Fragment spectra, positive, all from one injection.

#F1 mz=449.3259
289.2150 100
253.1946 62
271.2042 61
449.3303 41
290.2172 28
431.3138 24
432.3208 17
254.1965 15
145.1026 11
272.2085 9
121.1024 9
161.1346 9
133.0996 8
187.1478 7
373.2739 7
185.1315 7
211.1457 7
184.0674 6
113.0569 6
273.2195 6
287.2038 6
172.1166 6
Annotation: Fragment formulas: 431.3138 C27H43O4+, 289.2150 C19H29O2+, 271.2042 C19H27O+, 133.0996 C10H13+. C27H45O5+; most likely C27H44O5 as [M+H]+. No structure assigned. (p = 0.93). tR 7.7 min.

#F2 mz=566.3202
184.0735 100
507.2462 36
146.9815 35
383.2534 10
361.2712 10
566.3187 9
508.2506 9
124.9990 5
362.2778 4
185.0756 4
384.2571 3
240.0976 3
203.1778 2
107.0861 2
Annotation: Main product ions: 507.2462 C25H41NaO7P+, 146.9815 C2H5NaO4P+. The ion is C28H50NNaO7P+. Class: Glycerophospholipids. (p = 1.00). tR 8.4 min.

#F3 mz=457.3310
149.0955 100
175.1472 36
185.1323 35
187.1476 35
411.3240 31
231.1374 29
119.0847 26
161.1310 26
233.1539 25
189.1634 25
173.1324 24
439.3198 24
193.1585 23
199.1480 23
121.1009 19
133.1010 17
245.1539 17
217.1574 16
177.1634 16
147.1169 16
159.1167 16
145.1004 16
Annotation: Assigned ions: 187.1476 C14H19+, 185.1323 C14H17+, 175.1472 C13H19+, 149.0955 C10H13O+. C29H45O4+; most likely C29H44O4 as [M+H]+. No structure assigned. (p = 0.85). tR 8.4 min.
Candidates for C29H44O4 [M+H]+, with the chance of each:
30-Norhederagenin, C=C1CCC2(C(=O)O)CCC3(C)C(=CCC4C5(C)CCC(O)C(C)(CO)C5CCC43C)C2C1 (11%)
CC(C)=CCCC1=C2C(CC3(C)C2CC(O)C2C4(C)CCC(O)C(C)C4CCC23C)OC1=O (4%)
none of these (85%)

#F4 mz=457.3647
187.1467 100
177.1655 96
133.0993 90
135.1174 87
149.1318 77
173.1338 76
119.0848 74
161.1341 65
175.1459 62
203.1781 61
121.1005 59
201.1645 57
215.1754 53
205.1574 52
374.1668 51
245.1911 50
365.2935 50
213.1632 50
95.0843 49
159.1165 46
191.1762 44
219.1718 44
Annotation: Fragments: 187.1467 C14H19+, 149.1318 C11H17+, 133.0993 C10H13+. The ion is C30H49O3+. (p = 0.93). tR 8.3 min.

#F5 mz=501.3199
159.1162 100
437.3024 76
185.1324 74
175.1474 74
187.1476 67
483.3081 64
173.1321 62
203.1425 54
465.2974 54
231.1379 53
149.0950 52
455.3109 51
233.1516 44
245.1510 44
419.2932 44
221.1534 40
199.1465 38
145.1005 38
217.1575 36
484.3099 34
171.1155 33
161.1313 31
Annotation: The ion is C30H45O6+. (p = 1.00). tR 7.4 min.

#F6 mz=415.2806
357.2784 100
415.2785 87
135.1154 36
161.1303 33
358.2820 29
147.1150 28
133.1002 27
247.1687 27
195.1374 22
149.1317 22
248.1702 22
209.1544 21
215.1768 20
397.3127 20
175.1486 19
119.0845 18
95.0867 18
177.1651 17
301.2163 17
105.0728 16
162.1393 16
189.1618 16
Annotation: The ion is C24H40NaO4+. Class: Steroids and steroid derivatives. (p = 1.00). tR 7.3 min.

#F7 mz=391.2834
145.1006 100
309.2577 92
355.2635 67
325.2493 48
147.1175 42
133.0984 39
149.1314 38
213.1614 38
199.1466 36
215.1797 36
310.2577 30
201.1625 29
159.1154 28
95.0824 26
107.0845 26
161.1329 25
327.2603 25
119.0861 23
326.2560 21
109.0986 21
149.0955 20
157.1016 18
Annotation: Peaks explained: 355.2635 C24H35O2+, 309.2577 C23H33+, 149.1314 C11H17+, 145.1006 C11H13+. C24H38O4, [M+H]+: 12-Ketolithocholic acid or an isomer (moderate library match). C1CC2C3CCC4CC(O)CCC4(C)C3CC(=O)C2(C)C1C(C)CCC(=O)O. Compound class: Lipids and lipid-like molecules / Steroids and steroid derivatives. tR 7.6 min.

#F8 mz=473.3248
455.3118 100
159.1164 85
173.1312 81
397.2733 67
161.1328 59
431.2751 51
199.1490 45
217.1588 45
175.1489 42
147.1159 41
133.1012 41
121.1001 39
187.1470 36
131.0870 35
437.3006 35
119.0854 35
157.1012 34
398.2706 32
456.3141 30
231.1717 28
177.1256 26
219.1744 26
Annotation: Fragment formulas: 455.3118 C29H43O4+, 397.2733 C26H37O3+, 173.1312 C13H17+, 159.1164 C12H15+. The ion is C29H45O5+. (p = 1.00). tR 6.5 min.

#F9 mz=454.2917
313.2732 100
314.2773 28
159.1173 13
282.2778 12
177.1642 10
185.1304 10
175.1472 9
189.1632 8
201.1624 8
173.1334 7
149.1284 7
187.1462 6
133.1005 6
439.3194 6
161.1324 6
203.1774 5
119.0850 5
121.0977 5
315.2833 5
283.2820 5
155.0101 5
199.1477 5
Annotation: Fragment formulas: 313.2732 C19H37O3+, 282.2778 C18H36NO+, 185.1304 C14H17+, 175.1472 C13H19+. LPE 16:0, C21H44NO7P, [M+H]+; lysophosphatidylethanolamine by its class-specific fragments. tR 8.7 min.

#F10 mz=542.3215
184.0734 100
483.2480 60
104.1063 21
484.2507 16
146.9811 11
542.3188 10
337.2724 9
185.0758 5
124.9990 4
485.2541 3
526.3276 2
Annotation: Main product ions: 483.2480 C23H41NaO7P+, 337.2724 C21H37O3+, 146.9811 C2H5NaO4P+, 104.1063 C5H14NO+. The ion is C26H50NNaO7P+. Class: Glycerophospholipids. (p = 0.99). tR 8.5 min.

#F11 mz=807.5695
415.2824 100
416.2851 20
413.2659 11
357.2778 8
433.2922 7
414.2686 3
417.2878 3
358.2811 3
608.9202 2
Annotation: The ion is C48H80NaO8+. Class: Steroids and steroid derivatives. (p = 1.00). tR 7.9 min.

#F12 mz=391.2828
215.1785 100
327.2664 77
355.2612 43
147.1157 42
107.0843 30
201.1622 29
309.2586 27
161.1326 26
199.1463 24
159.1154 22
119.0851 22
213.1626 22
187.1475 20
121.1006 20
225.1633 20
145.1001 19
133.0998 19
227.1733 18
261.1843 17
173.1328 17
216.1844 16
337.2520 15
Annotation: Neutral losses: H4O2 (two waters) to 355.2612. 12-Ketolithocholic acid, C24H38O4, [M+H]+, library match (level 2). SMILES CC(CCC(=O)O)C1CCC2C3CCC4CC(O)CCC4(C)C3CC(=O)C12C. (Lipids and lipid-like molecules / Steroids and steroid derivatives). tR 7.0 min.

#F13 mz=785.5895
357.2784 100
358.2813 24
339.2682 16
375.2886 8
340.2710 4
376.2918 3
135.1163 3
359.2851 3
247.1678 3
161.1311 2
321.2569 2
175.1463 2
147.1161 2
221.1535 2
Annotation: Assigned ions: 357.2784 C24H37O2+, 339.2682 C24H35O+. The ion is C48H81O8+. Class: Steroids and steroid derivatives. (p = 1.00). tR 7.4 min.
Candidates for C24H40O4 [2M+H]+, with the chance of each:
ChenoDeoxyCholic acid, CC(CCC(=O)O)C1CCC2C3C(O)CC4CC(O)CCC4(C)C3CCC12C (30%)
Hyodeoxycholic acid, CC(CCC(=O)O)C1CCC2C3CC(O)C4CC(O)CCC4(C)C3CCC12C (6%)
none of these (64%)

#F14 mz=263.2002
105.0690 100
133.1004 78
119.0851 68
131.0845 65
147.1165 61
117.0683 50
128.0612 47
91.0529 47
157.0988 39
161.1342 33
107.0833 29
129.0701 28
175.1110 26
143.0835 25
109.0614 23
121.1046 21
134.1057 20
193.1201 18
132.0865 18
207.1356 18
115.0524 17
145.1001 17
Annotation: Fragments: 133.1004 C10H13+, 131.0845 C10H11+, 119.0851 C9H11+, 105.0690 C8H9+. The ion is C17H27O2+. (p = 1.00). tR 8.1 min.

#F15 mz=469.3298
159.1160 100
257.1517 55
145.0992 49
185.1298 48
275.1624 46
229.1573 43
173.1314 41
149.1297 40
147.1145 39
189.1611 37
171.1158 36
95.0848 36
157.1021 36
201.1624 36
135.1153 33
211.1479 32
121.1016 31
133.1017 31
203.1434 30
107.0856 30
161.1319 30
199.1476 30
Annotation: Assigned ions: 275.1624 C17H23O3+, 257.1517 C17H21O2+, 159.1160 C12H15+, 145.0992 C11H13+. The ion is C30H45O4+. (p = 0.99). tR 7.4 min.

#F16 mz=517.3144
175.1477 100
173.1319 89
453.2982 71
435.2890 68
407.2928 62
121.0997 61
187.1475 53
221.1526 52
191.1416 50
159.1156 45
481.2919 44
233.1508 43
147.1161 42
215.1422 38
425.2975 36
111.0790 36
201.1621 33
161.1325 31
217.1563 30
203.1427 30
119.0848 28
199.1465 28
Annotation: Peaks explained: 453.2982 C29H41O4+, 435.2890 C29H39O3+, 175.1477 C13H19+, 173.1319 C13H17+. C30H45O7+; most likely C30H44O7 as [M+H]+. No structure assigned. Class: Prenol lipids. (p = 0.93). tR 6.9 min.

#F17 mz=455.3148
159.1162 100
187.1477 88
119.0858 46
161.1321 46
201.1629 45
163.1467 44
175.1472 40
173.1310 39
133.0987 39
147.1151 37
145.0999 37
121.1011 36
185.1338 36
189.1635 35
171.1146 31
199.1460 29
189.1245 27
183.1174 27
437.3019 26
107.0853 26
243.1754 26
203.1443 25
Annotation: Fragments: 187.1477 C14H19+, 161.1321 C12H17+, 159.1162 C12H15+, 119.0858 C9H11+. The ion is C29H43O4+. (p = 0.93). tR 6.8 min.

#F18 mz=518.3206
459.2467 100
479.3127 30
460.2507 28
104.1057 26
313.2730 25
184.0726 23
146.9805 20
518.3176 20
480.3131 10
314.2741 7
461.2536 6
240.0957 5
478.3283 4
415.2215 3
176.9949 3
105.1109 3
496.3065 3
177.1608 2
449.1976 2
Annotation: Main product ions: 479.3127 C24H48O7P+, 459.2467 C21H41NaO7P+, 104.1057 C5H14NO+. [M+Na]+ of LPC 16:0, C24H50NO7P. (p = 0.93). tR 8.7 min.

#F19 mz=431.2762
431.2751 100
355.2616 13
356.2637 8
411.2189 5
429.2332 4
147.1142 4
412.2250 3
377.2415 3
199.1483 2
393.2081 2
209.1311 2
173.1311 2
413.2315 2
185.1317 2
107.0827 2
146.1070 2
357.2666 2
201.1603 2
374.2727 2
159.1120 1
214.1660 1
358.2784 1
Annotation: Peaks explained: 209.1311 C16H17+, 199.1483 C15H19+. The ion is C24H40NaO5+. (p = 0.98). tR 6.8 min.

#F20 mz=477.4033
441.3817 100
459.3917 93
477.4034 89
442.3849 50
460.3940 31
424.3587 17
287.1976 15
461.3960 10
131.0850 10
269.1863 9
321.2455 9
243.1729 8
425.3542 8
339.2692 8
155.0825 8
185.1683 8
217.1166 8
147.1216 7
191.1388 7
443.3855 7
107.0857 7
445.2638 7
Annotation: Fragments: 459.3917 C29H51N2O2+, 441.3817 C29H49N2O+, 131.0850 C10H11+. C29H53N2O3+; most likely C29H52N2O3 as [M+H]+. No structure assigned. Class: Steroids and steroid derivatives. (p = 0.92). tR 6.4 min.
Candidates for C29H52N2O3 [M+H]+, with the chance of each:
CC(CCC(=O)NCCCCCN)C1CCC2C3CCC4CC(O)CCC4(C)C3CC(O)C12C (in silico) (11%)
none of these (89%)

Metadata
Sample origin: Mus musculus
Acquired on: maXis
Preparation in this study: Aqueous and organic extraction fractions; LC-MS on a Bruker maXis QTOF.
Extract: aqueous
Dataset: Mouse dataset
Tags: Mouse
Accession: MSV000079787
